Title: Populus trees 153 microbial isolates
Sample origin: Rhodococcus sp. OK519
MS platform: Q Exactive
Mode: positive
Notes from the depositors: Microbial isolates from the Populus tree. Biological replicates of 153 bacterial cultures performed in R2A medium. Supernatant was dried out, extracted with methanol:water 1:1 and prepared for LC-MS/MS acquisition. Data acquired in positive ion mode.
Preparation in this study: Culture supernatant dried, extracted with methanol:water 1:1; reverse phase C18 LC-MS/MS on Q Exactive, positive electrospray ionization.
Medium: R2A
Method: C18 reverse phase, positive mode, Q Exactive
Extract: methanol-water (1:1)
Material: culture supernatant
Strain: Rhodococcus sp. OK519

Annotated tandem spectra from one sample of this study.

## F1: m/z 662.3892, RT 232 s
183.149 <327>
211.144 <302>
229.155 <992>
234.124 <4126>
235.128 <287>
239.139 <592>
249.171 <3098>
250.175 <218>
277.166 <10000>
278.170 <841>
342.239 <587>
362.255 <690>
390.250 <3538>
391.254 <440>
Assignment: Unknown.

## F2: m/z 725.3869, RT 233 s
120.081 <201>
136.076 <853> [C8H10NO+]
166.087 <336>
173.129 <1467> [C8H17N2O2+]
201.123 <5903> [C9H17N2O3+]
202.127 <368>
233.129 <539> [C13H17N2O2+]
235.144 <591> [C13H19N2O2+]
255.171 <1538> [C13H23N2O3+]
261.124 <847> [C14H17N2O3+]
263.139 <10000> [C14H19N2O3+]
264.143 <773>
300.192 <7388> [C14H26N3O4+]
301.195 <523>
319.165 <266>
346.177 <269>
418.234 <268>
426.203 <1709> [C23H28N3O5+]
427.207 <227>
435.260 <358>
463.255 <208>
Assignment: Ion C37H53N6O9+, likely [M+H]+ of C37H52N6O9; structure open. Likely class: Carboxylic acids and derivatives.
Chance of each structure for C37H52N6O9 [M+H]+: CC(C)CC(NC(=O)C(N)CO)C(=O)NC(C(=O)NC(Cc1ccc(O)cc1)C(=O)N1CCCC1C(=O)NC(Cc1ccccc1)C(=O)O)C(C)C (in silico): 0.10; not listed: 0.90

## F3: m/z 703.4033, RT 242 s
110.071 <326>
129.102 <330>
183.150 <970> [C10H19N2O+]
201.124 <529> [C9H17N2O3+]
211.144 <560> [C11H19N2O2+]
213.087 <3467> [C9H13N2O4+]
213.160 <355>
229.119 <773> [C10H17N2O4+]
298.176 <846> [C14H24N3O4+]
326.172 <10000> [C15H24N3O5+]
327.175 <706>
397.245 <1230>
411.261 <3965>
412.264 <378>
425.240 <2527> [C20H33N4O6+]
426.241 <407>
439.255 <3308> [C21H35N4O6+]
510.328 <2009> [C25H44N5O6+]
511.332 <468>
538.325 <807> [C26H44N5O7+]
590.319 <388>
703.402 <649> [C35H55N6O9+ (precursor)]
Assignment: Ion C35H55N6O9+, likely [M+H]+ of C35H54N6O9; structure open.

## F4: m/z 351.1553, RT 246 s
102.055 <1493> [C4H8NO2+]
105.034 <553> [C7H5O+]
160.076 <737> [C10H10NO+]
204.102 <360>
206.081 <10000> [C11H12NO3+]
207.085 <619>
215.118 <260>
261.124 <1163> [C14H17N2O3+ loss of C3H6O3]
307.129 <1437> [C15H19N2O5+ loss of C2H4O]
322.213 <296>
351.156 <245> [C17H23N2O6+ (precursor)]
Assignment: Ion C17H23N2O6+, likely [M+H]+ of C17H22N2O6; structure open.

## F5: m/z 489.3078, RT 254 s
120.081 <2888>
121.084 <249>
126.055 <340>
132.102 <320>
183.149 <4355> [C10H19N2O+]
184.153 <287>
211.144 <6729> [C11H19N2O2+]
212.148 <547>
217.134 <10000> [C13H17N2O+]
218.137 <688>
229.155 <498> [C11H21N2O3+]
245.129 <9624> [C14H17N2O2+]
245.186 <4104> [C12H25N2O3+]
246.133 <681>
324.229 <262>
342.239 <9458> [C17H32N3O4+]
343.242 <837>
358.213 <2040> [C20H28N3O3+]
359.216 <310>
376.224 <531> [C20H30N3O4+]
471.298 <300>
489.308 <4717> [C26H41N4O5+ (precursor)]
Assignment: Ion C26H41N4O5+, likely [M+H]+ of C26H40N4O5; structure open.

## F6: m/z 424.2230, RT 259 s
105.070 <281>
120.081 <4021>
132.081 <8120> [C9H10N+]
133.084 <466>
134.097 <2404> [C9H12N+]
222.128 <770> [C16H16N+]
251.155 <4631> [C17H19N2+]
252.158 <524>
277.155 <2057> [C15H21N2O3+]
278.159 <227>
279.150 <10000> [C18H19N2O+]
280.153 <1130>
307.144 <1190> [C19H19N2O2+]
Assignment: Ion C24H30N3O4+, likely [M+H]+ of C24H29N3O4; structure open. Likely class: Carboxylic acids and derivatives.

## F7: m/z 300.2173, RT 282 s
100.076 <699> [C5H10NO+]
128.071 <10000> [C6H10NO2+]
129.074 <345>
142.086 <1953> [C7H12NO2+]
188.092 <9106> [C8H14NO4+]
189.095 <356>
254.212 <1953> [C15H28NO2+ loss of CH2O2]
255.216 <207>
300.217 <8105> [C16H30NO4+ (precursor)]
Assignment: Ion C16H30NO4+, likely [M+H]+ of C16H29NO4; structure open. Likely class: Carboxylic acids and derivatives.
Chance of each structure for C16H29NO4 [M+H]+: 4-(2-ethylhexoxy)-4-oxo-2-pyrrolidin-1-ylbutanoic acid, CCCCC(CC)COC(=O)CC(C(=O)O)N1CCCC1: 0.22; CCCCC(CC)COC(=O)CCN1CCCC1C(=O)O (in silico): 0.08; not listed: 0.70

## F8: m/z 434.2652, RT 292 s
120.081 <5552>
128.107 <759> [C7H14NO+]
132.102 <254>
134.097 <271>
162.092 <10000> [C10H12NO+]
163.095 <626>
229.170 <1295> [C15H21N2+]
245.186 <1063> [C12H25N2O3+]
247.181 <293>
257.165 <1793> [C16H21N2O+]
275.176 <9849> [C16H23N2O2+]
276.179 <1122>
285.160 <472> [C17H21N2O2+]
287.197 <395>
303.171 <1006> [C17H23N2O3+]
406.176 <207>
434.266 <255> [C23H36N3O5+ (precursor)]
Assignment: Ion C23H36N3O5+, likely [M+H]+ of C23H35N3O5; structure open.
